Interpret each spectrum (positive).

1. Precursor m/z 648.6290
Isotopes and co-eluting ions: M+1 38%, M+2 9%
{88.112 [54] C5H14N+; 238.253 [221] C16H32N+; 250.253 [1000] C17H32N+; 268.264 [122]; 630.620 [93]; 648.627 [95] precursor}
ID: Likely formula C42H81NO3 ([M+H]+, ion C42H82NO3+). Class: Sphingolipids. Estimated probability 0.99. RT 1119 s. Energy setting: 30.

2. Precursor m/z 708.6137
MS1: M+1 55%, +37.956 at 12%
{81.070 [204] C6H9+; 83.086 [226] C6H11+; 85.065 [367] C5H9O+; 95.085 [206] C7H11+; 97.101 [91] C7H13+; 103.917 [97]; 109.101 [165] C8H13+; 121.101 [137] C9H13+; 123.117 [161] C9H15+; 135.117 [149] C10H15+; 149.134 [86]; 234.275 [80]; 263.236 [103] C18H31O+; 409.332 [614]; 411.347 [458] C25H47O4+; 421.333 [489]; 423.347 [505] C26H47O4+; 437.365 [167]; 451.382 [103]; 465.396 [247]; 495.270 [526]; 533.458 [97]; 551.328 [533]; 575.510 [103]; 589.519 [1000] C38H69O4+; 589.814 [98]; 607.385 [458]; 663.454 [163]}
ID: Ion formula probably C43H82NO6+. RT 1120 s. Energy setting: 30.

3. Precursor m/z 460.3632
{59.060 [566]; 69.920 [235]; 88.112 [989]; 90.078 [244]; 102.128 [453]; 119.086 [875] C9H11+; 159.066 [1000] C7H11O4+; 166.949 [265]; 178.836 [303]; 383.315 [729] C23H43O4+ (loss of C2H7NO2); 453.959 [267]}
ID: Composition C25H50NO6+; not identified further. Class: Glycerolipids. Estimated probability 0.97. RT 1120 s. Energy setting: 30.

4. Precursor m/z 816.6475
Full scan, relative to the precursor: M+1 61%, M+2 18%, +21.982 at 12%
{137.923 [118]; 166.013 [140] C7H4NO4+; 184.073 [1000] C5H15NO4P+; 290.003 [138]; 373.986 [163]; 676.635 [826] C40H87NO4P+}
ID: Level 3: PC 38:1 | C46H90NO8P | [M+H]+. RT 1120 s. Energy setting: 30.

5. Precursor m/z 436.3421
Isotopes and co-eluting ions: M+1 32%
{57.070 [81] C4H9+; 59.060 [45]; 71.085 [154] C5H11+; 74.096 [59]; 88.112 [58]; 149.023 [1000] C8H5O3+; 167.034 [230] C8H7O4+}
ID: Likely formula C26H42O4 ([M+NH4]+, ion C26H46NO4+). Class: Benzene and substituted derivatives. Estimated probability 0.97. RT 1121 s. Energy setting: 30.

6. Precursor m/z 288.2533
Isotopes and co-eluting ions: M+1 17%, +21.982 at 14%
{65.903 [70]; 79.957 [76]; 85.925 [87]; 88.075 [398] C4H10NO+; 106.086 [1000] C4H12NO2+; 227.201 [215] C14H27O2+ (loss of C2H7NO); 288.253 [154] precursor}
ID: Lauryl diethanolamide, CCCCCCCCCCCC(=O)N(CCO)CCO or a close isomer (C16H33NO3, [M+H]+). Class: Fatty Acyls. Estimated probability 0.98. RT 1121 s. Energy setting: 30.
Candidates for C16H33NO3 [M+H]+, with the chance of each: Lauryl diethanolamide, CCCCCCCCCCCC(=O)N(CCO)CCO, p=0.16 | other, p=0.84

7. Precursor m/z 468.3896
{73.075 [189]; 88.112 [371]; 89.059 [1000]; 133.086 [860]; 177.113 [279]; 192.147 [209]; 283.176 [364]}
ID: Composition C24H54NO7+; not identified further. Class: Organooxygen compounds. Estimated probability 0.93. RT 1121 s. Energy setting: 30.

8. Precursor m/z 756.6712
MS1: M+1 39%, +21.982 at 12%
{83.049 [187] C5H7O+; 83.086 [55] C6H11+; 85.065 [145] C5H9O+; 88.112 [235]; 95.049 [138] C6H7O+; 97.101 [98] C7H13+; 102.127 [82]; 111.117 [67] C8H15+; 113.060 [1000] C6H9O2+; 123.081 [42] C8H11O+; 173.081 [326] C8H13O4+; 184.073 [283] C9H12O4+•; 615.537 [58]}
ID: Ion formula probably C45H90NO7+. Estimated probability 0.71. RT 1122 s. Energy setting: 30.

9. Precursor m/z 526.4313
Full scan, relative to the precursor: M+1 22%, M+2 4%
{88.112 [237]; 89.060 [1000]; 133.086 [926]; 169.820 [105]; 177.112 [270]; 327.201 [229] C14H31O8+; 458.162 [99]; 460.058 [94]}
ID: Composition C27H60NO8+; not identified further. Class: Organooxygen compounds. Estimated probability 0.99. RT 1122 s. Energy setting: 30.

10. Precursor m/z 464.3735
{63.980 [151]; 74.096 [1000] C4H12N+; 88.112 [234] C5H14N+; 102.127 [316] C6H16N+; 181.839 [133]; 186.051 [130]; 260.180 [133]; 343.264 [125]}
ID: Composition C28H50NO4+; not identified further. Estimated probability 0.98. RT 1123 s. Energy setting: 30.

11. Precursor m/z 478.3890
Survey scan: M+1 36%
{88.112 [1000] C5H14N+}
ID: Composition C29H52NO4+; not identified further. Estimated probability 0.97. RT 1124 s. Energy setting: 30.

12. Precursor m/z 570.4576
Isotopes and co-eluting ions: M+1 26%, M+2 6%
{79.892 [93]; 88.112 [167]; 89.059 [879] C4H9O2+; 91.115 [103]; 133.086 [1000] C6H13O3+; 166.195 [94]; 177.112 [318] C8H17O4+; 304.905 [115]; 371.230 [255]; 407.339 [98]}
ID: Likely formula C29H60O9 ([M+NH4]+, ion C29H64NO9+). Class: Organooxygen compounds. Estimated probability 0.93. RT 1124 s. Energy setting: 30.
Candidates for C29H60O9 [M+NH4]+, with the chance of each: CCCCCCCCCCCC(C)OCCOCCOCCOCCOCCOCCOCCOCCO, p=0.26 | CCCCCCCCCCCCCOCCOCCOCCOCCOCCOCCOCCOCCO, p=0.14 | CCCCCCCCCCC(CC)OCCOCCOCCOCCOCCOCCOCCOCCO (in silico), p=0.04 | CCCCCCC(CCCCCC)OCCOCCOCCOCCOCCOCCOCCOCCO (in silico), p=0.03 | other, p=0.53

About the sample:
Source: Caenorhabditis elegans
MS platform: Thermo Orbitrap ID-X Tribrid
Sample metadata: genotype: osm-8(dr170) ptr-23(dr180) double mutant; time: day 1 adult; method: positive mode lipidomics, C18; medium: NGM plates with OP50, 51 mM NaCl; material: whole worms (day 1 adults); sample source: C.Elegans tissue
Title: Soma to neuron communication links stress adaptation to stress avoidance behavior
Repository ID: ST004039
